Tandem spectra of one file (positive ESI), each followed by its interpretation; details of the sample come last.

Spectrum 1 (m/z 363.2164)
363.2169 = 100.0 = precursor / 327.1955 = 36.3 = C21H27O3+ loss of 2 H2O / 121.0648 = 30.0 = C8H9O+ / 309.1852 = 26.8 = C21H25O2+ loss of 3 H2O
345.2060 = 18.2 = C21H29O4+ loss of H2O / 267.1746 = 15.7 = C19H23O+ loss of C2H8O4 / 269.1902 = 12.6 = C19H25O+ loss of C2H6O4 / 297.1852 = 9.6 = C20H25O2+ loss of CH6O3
291.1742 = 6.2 = C21H23O+ loss of H8O4 / 241.1591 = 6.0 = C17H21O+ / 281.1899 = 5.9 = C20H25O+ loss of CH6O4 / 97.0647 = 5.2 = C6H9O+
187.1121 = 4.7 = C13H15O+ / 239.1438 = 3.9
Interpretation: Hydrocortisone, C21H30O5, [M+H]+, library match (level 2). SMILES CC12CCC(=O)C=C1CCC1C2C(O)CC2(C)C1CCC2(O)C(=O)CO. tR 3.0 min.

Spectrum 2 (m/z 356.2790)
356.2796 = 100.0 = precursor / 297.2060 = 23.1 = C17H29O4+ loss of C3H9N / 177.1641 = 3.2 = C13H21+ / 144.1021 = 2.8 = C7H14NO2+
311.2944 = 2.8 / 195.1745 = 2.7 = C13H23O+ / 97.1010 = 1.9 = C7H13+ / 111.1167 = 1.5 = C8H15+
121.1014 = 1.0 = C9H13+ / 157.0496 = 0.7 / 135.1171 = 0.5
Interpretation: Ion formula C20H38NO4+; adduct and structure open. Likely class: Fatty Acyls. (p = 0.98). tR 4.2 min.

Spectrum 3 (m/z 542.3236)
184.0735 = 100.0 = C5H15NO4P+ / 104.1069 = 40.4 = C5H14NO+ / 542.3258 = 16.6 = precursor / 524.3142 = 9.0 = C28H47NO6P+ loss of H2O
258.1105 = 2.9 / 125.0000 = 2.1
Interpretation: Lipid: LPC 20:5 (C28H48NO7P, [M+H]+). tR 5.9 min.

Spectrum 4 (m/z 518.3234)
184.0734 = 100.0 = C5H15NO4P+ / 104.1069 = 40.0 = C5H14NO+ / 518.3246 = 19.6 = precursor / 500.3139 = 9.5 = C26H47NO6P+ loss of H2O
258.1104 = 2.6 / 335.2581 = 2.5
Interpretation: Lipid: LPC 18:3 (C26H48NO7P, [M+H]+). tR 6.1 min.

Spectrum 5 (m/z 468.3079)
184.0735 = 100.0 = C5H15NO4P+ / 104.1069 = 46.7 = C5H14NO+ / 468.3092 = 30.5 = precursor / 450.2986 = 12.6 = C22H45NO6P+ loss of H2O
285.2428 = 4.3 = C17H33O3+ / 258.1105 = 3.2
Interpretation: [M+H]+ of LPC 14:0, C22H46NO7P (rule-based lipid annotation). tR 6.2 min.

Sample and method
Organism: Homo sapiens
MS platform: LTQ Velos ETD
Study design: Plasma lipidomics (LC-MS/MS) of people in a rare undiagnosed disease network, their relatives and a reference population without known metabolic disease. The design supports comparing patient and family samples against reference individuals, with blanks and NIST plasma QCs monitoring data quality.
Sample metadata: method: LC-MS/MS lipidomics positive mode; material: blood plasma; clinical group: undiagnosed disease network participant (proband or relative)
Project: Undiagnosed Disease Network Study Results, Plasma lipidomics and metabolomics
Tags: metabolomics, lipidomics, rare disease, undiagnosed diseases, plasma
